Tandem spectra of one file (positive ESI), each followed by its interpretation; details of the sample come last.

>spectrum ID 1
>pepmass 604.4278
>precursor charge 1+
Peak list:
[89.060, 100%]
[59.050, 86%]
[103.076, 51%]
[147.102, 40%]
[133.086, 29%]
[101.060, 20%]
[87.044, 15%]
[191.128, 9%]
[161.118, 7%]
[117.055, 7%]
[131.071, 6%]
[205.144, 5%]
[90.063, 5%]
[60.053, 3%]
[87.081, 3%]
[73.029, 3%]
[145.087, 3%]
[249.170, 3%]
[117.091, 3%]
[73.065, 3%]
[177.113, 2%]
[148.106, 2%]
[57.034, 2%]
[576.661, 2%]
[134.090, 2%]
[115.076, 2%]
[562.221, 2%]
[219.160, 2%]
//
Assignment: C28H62NO12+; most likely C28H58O12 as [M+NH4]+. No structure assigned. Confidence 0.94. Observed at 211 s.
Fragment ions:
- 205.144 C10H21O4+
- 191.128 C9H19O4+
- 161.118 C8H17O3+
- 147.102 C7H15O3+
- 133.086 C6H13O3+
- 131.071 C6H11O3+
- 117.055 C5H9O3+
- 103.076 C5H11O2+
- 101.060 C5H9O2+
- 89.060 C4H9O2+
- 87.044 C4H7O2+
- 59.050 C3H7O+

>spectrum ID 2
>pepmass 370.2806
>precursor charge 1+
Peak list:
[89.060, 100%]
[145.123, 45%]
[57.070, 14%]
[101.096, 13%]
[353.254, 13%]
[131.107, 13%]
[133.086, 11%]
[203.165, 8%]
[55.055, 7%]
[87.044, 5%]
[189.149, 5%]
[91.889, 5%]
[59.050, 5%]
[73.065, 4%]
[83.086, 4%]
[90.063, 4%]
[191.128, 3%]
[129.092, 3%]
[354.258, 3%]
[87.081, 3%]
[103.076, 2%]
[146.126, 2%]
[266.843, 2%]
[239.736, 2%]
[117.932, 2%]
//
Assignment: C17H40NO7+; most likely C17H36O7 as [M+NH4]+. No structure assigned. Class: Organooxygen compounds. Confidence 0.99. Observed at 212 s.
Fragment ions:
- 353.254 C17H37O7+ loss of NH3
- 203.165 C11H23O3+
- 189.149 C10H21O3+
- 145.123 C8H17O2+
- 133.086 C6H13O3+
- 131.107 C7H15O2+
- 101.096 C6H13O+
- 89.060 C4H9O2+
- 87.044 C4H7O2+
- 83.086 C6H11+
- 73.065 C4H9O+
- 59.050 C3H7O+
- 57.070 C4H9+
- 55.055 C4H7+
Ranked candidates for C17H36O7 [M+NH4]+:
- CCCCOCCOCCOCCCOCCOCCOCCO (in silico), p=0.12
- CCCCOCCOCCOCCOCCCOCCOCCO (in silico), p=0.05
- CCCCCOCCOCCOCCOCCOCCOCCO, p=0.03
- not listed, p=0.80

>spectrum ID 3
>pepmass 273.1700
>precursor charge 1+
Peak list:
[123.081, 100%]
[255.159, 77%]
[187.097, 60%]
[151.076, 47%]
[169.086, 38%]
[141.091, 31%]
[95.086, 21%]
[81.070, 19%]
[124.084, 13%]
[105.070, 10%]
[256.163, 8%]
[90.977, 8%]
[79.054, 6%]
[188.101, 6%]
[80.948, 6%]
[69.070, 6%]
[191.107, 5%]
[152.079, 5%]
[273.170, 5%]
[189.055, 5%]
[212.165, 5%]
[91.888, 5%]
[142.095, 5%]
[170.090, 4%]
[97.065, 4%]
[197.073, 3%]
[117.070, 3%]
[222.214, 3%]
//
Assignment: The ion is C14H25O5+. Confidence 0.99. Observed at 213 s.
Fragment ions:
- 273.170 C14H25O5+ (precursor)
- 255.159 C14H23O4+ loss of H2O
- 191.107 C12H15O2+ loss of C2H10O3
- 187.097 C9H15O4+ loss of C5H10O
- 169.086 C9H13O3+
- 141.091 C8H13O2+
- 123.081 C8H11O+
- 105.070 C8H9+
- 95.086 C7H11+
- 81.070 C6H9+
- 79.054 C6H7+
- 69.070 C5H9+

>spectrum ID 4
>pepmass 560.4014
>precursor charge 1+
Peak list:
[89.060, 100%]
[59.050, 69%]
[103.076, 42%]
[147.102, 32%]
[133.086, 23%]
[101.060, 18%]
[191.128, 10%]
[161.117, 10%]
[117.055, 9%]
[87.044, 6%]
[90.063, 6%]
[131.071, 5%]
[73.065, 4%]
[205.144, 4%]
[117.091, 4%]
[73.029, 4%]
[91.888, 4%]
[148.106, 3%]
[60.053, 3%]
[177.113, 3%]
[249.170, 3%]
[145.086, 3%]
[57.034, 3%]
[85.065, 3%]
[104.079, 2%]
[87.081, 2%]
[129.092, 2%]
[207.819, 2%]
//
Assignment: C26H58NO11+; most likely C26H54O11 as [M+NH4]+. No structure assigned. Class: Organooxygen compounds. Confidence 0.95. Observed at 211 s.
Fragment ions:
- 205.144 C10H21O4+
- 191.128 C9H19O4+
- 161.117 C8H17O3+
- 147.102 C7H15O3+
- 133.086 C6H13O3+
- 131.071 C6H11O3+
- 117.055 C5H9O3+
- 103.076 C5H11O2+
- 101.060 C5H9O2+
- 89.060 C4H9O2+
- 87.044 C4H7O2+
- 73.065 C4H9O+
- 59.050 C3H7O+

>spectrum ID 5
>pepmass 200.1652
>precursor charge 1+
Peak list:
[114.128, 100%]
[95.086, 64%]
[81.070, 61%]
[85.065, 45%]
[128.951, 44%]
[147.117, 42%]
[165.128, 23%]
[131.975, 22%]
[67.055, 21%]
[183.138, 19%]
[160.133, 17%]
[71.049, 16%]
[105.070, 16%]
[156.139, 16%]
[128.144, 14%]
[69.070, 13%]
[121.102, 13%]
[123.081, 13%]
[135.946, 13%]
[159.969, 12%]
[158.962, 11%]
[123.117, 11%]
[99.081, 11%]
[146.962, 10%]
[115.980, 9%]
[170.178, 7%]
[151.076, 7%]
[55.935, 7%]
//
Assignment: The ion is C11H22NO2+. Confidence 0.96. Observed at 209 s.
Fragment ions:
- 183.138 C11H19O2+ loss of NH3
- 165.128 C11H17O+ loss of H2O + NH3
- 160.133 C8H18NO2+ loss of C3H4
- 156.139 C9H18NO+ loss of C2H4O
- 147.117 C11H15+ loss of 2 H2O + NH3
- 123.117 C9H15+ loss of C2H7NO2
- 123.081 C8H11O+ loss of C3H11NO
- 121.102 C9H13+ loss of C2H9NO2
- 105.070 C8H9+ loss of C3H13NO2
- 99.081 C6H11O+
- 95.086 C7H11+
- 85.065 C5H9O+
- 81.070 C6H9+
- 71.049 C4H7O+
- 69.070 C5H9+
- 67.055 C5H7+

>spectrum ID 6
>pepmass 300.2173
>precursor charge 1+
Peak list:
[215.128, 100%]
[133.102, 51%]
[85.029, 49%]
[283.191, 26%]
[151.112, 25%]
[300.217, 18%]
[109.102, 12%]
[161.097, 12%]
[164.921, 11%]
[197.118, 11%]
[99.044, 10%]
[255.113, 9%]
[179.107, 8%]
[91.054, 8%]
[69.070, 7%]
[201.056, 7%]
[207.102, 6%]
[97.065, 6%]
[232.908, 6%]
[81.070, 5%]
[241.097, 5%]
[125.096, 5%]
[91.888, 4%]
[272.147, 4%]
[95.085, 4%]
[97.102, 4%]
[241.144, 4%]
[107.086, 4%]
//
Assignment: The ion is C16H30NO4+. Confidence 0.99. Observed at 213 s.
Fragment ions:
- 300.217 C16H30NO4+ (precursor)
- 283.191 C16H27O4+ loss of NH3
- 215.128 C11H19O4+ loss of C5H11N
- 197.118 C11H17O3+
- 161.097 C11H13O+
- 151.112 C10H15O+
- 133.102 C10H13+
- 125.096 C8H13O+
- 109.102 C8H13+
- 99.044 C5H7O2+
- 97.065 C6H9O+
- 91.054 C7H7+
- 85.029 C4H5O2+
- 81.070 C6H9+
- 69.070 C5H9+

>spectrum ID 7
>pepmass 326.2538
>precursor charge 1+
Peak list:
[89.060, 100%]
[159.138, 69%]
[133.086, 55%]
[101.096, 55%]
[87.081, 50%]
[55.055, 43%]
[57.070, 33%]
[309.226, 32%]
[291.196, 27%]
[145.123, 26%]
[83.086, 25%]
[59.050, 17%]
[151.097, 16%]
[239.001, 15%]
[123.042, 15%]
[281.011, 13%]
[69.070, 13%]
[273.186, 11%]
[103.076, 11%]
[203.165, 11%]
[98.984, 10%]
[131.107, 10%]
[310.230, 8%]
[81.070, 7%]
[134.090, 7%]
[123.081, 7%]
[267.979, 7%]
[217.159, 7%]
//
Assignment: C15H36NO6+; most likely C15H32O6 as [M+NH4]+. No structure assigned. Class: Organooxygen compounds. Confidence 0.98. Observed at 209 s.
Fragment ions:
- 159.138 C9H19O2+
- 151.097 C6H15O4+
- 145.123 C8H17O2+
- 133.086 C6H13O3+
- 131.107 C7H15O2+
- 123.081 C8H11O+
- 103.076 C5H11O2+
- 101.096 C6H13O+
- 89.060 C4H9O2+
- 87.081 C5H11O+
- 83.086 C6H11+
- 81.070 C6H9+
- 69.070 C5H9+
- 59.050 C3H7O+
- 57.070 C4H9+
- 55.055 C4H7+
Ranked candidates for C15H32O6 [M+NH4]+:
- CCCCOCCOCCCOCCOCCOCCO (in silico), p=0.12
- not listed, p=0.88

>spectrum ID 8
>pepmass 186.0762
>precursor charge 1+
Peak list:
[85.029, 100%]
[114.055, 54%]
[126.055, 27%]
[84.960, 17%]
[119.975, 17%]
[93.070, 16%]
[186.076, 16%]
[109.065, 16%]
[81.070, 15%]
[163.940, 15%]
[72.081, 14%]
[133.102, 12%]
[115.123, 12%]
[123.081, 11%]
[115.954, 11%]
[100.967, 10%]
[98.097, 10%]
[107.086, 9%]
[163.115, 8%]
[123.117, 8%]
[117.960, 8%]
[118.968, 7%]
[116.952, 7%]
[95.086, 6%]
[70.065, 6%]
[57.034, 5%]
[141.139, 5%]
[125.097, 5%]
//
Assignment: The ion is C8H12NO4+. This ion alone may not settle the call. Confidence 0.91. Observed at 211 s.
Fragment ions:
- 186.076 C8H12NO4+ (precursor)
- 126.055 C6H8NO2+ loss of C2H4O2
- 114.055 C5H8NO2+ loss of C3H4O2
- 109.065 C7H9O+ loss of CH3NO3
- 98.097 C6H12N+ loss of C2O4
- 95.086 C7H11+ loss of CHNO4
- 93.070 C7H9+ loss of CH3NO4
- 85.029 C4H5O2+
- 81.070 C6H9+
- 72.081 C4H10N+
- 70.065 C4H8N+
- 57.034 C3H5O+

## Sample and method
Organism or sample type: Homo sapiens
Mass spectrometer: Q Exactive
Study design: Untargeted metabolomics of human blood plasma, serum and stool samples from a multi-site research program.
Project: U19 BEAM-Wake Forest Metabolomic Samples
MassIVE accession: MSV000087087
